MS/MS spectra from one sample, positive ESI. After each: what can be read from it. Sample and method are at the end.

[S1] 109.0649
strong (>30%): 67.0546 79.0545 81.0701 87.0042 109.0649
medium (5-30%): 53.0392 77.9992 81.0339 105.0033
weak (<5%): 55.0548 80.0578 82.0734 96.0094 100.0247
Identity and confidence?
Ion formula C7H9O+; adduct and structure open. (p = 1.00). It comes off at 184 s.
Candidates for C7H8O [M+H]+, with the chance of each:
- Benzyl alcohol, OCc1ccccc1: 0.07
- 2-propenylfuran, CC=Cc1ccco1: 0.04
- not listed: 0.89
Peak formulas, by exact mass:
- 109.0649: C7H9O+ (precursor)
- 81.0701: C6H9+ loss of CO
- 81.0339: C5H5O+ loss of C2H4
- 79.0545: C6H7+ loss of CH2O
- 67.0546: C5H7+ loss of C2H2O
- 55.0548: C4H7+ loss of C3H2O
- 53.0392: C4H5+ loss of C3H4O

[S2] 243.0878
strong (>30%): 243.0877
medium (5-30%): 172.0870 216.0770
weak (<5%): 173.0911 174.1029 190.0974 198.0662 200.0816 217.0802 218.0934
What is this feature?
[M+H]+, C12H10N4O2, Cc1cc2nc3nc(O)nc(O)c3nc2cc1C, lumichrome [level 2]. It comes off at 192 s.
Peak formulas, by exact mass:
- 243.0877: C12H11N4O2+ (precursor)
- 216.0770: C11H10N3O2+ loss of HCN
- 200.0816: C11H10N3O+ loss of HNCO
- 198.0662: C11H8N3O+ loss of CH3NO
- 172.0870: C10H10N3+ loss of C2HNO2

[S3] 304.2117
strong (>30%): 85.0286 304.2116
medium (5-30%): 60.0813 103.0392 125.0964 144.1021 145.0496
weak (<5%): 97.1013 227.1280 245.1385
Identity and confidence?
acylcarnitine; CAR 8:0;O; C15H29NO5; [M+H]+. Only the carbons, unsaturation and extra oxygens of the chain are known. It comes off at 173 s.
Peak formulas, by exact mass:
- 304.2116: C15H30NO5+ (precursor)
- 227.1280: C12H19O4+ loss of C3H11NO
- 145.0496: C6H9O4+
- 144.1021: C7H14NO2+
- 125.0964: C8H13O+
- 103.0392: C4H7O3+
- 97.1013: C7H13+
- 85.0286: C4H5O2+
- 60.0813: C3H10N+

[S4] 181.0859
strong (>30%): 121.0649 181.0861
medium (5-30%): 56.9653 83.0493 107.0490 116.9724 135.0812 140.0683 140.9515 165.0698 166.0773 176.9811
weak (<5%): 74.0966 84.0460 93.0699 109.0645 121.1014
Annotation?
Ion formula C10H13O3+; adduct and structure open. (p = 1.00). It comes off at 177 s.
Peak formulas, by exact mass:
- 181.0861: C10H13O3+ (precursor)
- 135.0812: C9H11O+ loss of CH2O2
- 121.0649: C8H9O+ loss of C2H4O2
- 109.0645: C7H9O+ loss of C3H4O2
- 107.0490: C7H7O+ loss of C3H6O2
- 93.0699: C7H9+ loss of C3H4O3
- 83.0493: C5H7O+ loss of C5H6O2

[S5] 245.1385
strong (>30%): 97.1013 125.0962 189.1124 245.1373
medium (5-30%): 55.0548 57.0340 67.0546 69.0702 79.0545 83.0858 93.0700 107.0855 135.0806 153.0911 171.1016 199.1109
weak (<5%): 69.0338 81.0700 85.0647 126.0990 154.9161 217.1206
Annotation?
Ion formula C12H21O5+; adduct and structure open. (p = 1.00). It comes off at 186 s.
Peak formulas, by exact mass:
- 245.1373: C12H21O5+ (precursor)
- 189.1124: C9H17O4+ loss of C3H4O
- 171.1016: C9H15O3+ loss of C3H6O2
- 153.0911: C9H13O2+ loss of C3H8O3
- 135.0806: C9H11O+
- 125.0962: C8H13O+
- 107.0855: C8H11+
- 97.1013: C7H13+
- 93.0700: C7H9+
- 83.0858: C6H11+
- 81.0700: C6H9+
- 79.0545: C6H7+
- 69.0702: C5H9+
- 69.0338: C4H5O+
- 67.0546: C5H7+
- 57.0340: C3H5O+
- 55.0548: C4H7+

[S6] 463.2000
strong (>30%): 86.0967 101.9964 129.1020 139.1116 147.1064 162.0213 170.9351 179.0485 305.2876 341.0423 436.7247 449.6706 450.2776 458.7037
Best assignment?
No annotation. It comes off at 170 s.

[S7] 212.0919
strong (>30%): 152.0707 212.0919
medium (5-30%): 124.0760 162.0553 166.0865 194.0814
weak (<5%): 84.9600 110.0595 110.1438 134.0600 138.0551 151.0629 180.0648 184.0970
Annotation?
C10H14NO4+; most likely C10H13NO4 as [M+H]+. No structure assigned. (p = 0.98). It comes off at 164 s.
Peak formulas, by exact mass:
- 212.0919: C10H14NO4+ (precursor)
- 194.0814: C10H12NO3+ loss of H2O
- 184.0970: C9H14NO3+ loss of CO
- 180.0648: C9H10NO3+ loss of CH4O
- 166.0865: C9H12NO2+ loss of CH2O2
- 162.0553: C9H8NO2+ loss of CH6O2
- 152.0707: C8H10NO2+ loss of C2H4O2
- 151.0629: C8H9NO2+•
- 138.0551: C7H8NO2+ loss of C3H6O2
- 134.0600: C8H8NO+ loss of C2H6O3
- 124.0760: C7H10NO+ loss of C3H4O3
- 110.0595: C6H8NO+

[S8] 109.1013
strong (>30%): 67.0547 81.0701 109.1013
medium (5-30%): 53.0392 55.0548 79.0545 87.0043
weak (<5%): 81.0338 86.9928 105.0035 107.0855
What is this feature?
Ion formula C8H13+; adduct and structure open. (p = 1.00). It comes off at 163 s.
Peak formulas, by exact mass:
- 109.1013: C8H13+ (precursor)
- 81.0701: C6H9+ loss of C2H4
- 79.0545: C6H7+ loss of C2H6
- 67.0547: C5H7+ loss of C3H6
- 55.0548: C4H7+ loss of C4H6
- 53.0392: C4H5+ loss of C4H8

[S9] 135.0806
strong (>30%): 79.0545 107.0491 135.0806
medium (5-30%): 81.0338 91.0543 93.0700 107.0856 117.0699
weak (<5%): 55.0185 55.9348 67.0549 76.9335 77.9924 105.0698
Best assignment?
Ion formula C9H11O+; adduct and structure open. (p = 1.00). It comes off at 179 s.
Peak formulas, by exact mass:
- 135.0806: C9H11O+ (precursor)
- 117.0699: C9H9+ loss of H2O
- 107.0856: C8H11+ loss of CO
- 107.0491: C7H7O+ loss of C2H4
- 105.0698: C8H9+ loss of CH2O
- 93.0700: C7H9+ loss of C2H2O
- 91.0543: C7H7+ loss of C2H4O
- 81.0338: C5H5O+ loss of C4H6
- 79.0545: C6H7+ loss of C3H4O
- 67.0549: C5H7+ loss of C4H4O
- 55.0185: C3H3O+ loss of C6H8

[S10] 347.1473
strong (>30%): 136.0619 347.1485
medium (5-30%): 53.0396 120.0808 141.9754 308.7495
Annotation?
Not annotated. It comes off at 168 s.

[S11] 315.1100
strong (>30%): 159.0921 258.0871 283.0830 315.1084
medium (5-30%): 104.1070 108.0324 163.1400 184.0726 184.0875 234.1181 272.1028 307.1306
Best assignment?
C15H15N4O4+; most likely C15H14N4O4 as [M+H]+. No structure assigned. Class: Pteridines and derivatives. (p = 0.93). It comes off at 188 s.
Peak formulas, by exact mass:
- 315.1084: C15H15N4O4+ (precursor)
- 283.0830: C14H11N4O3+ loss of CH4O
- 272.1028: C14H14N3O3+ loss of HNCO
- 258.0871: C13H12N3O3+ loss of C2H3NO
- 184.0875: C11H10N3+
- 184.0726: C7H10N3O3+
- 159.0921: C10H11N2+
- 108.0324: C5H4N2O+•

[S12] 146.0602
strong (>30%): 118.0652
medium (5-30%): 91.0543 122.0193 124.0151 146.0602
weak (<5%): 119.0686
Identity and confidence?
Ion formula C9H8NO+; adduct and structure open. Class: Indoles and derivatives. (p = 1.00). It comes off at 178 s.
Peak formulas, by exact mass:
- 146.0602: C9H8NO+ (precursor)
- 118.0652: C8H8N+ loss of CO
- 91.0543: C7H7+ loss of C2HNO

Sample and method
Sample origin: Mus musculus
Mass spectrometer: Q Exactive
Preparation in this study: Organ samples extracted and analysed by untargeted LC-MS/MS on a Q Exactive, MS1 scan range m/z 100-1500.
Sample metadata: sex: female
Data set: ABX 3D Mouse Plates 22-28
MassIVE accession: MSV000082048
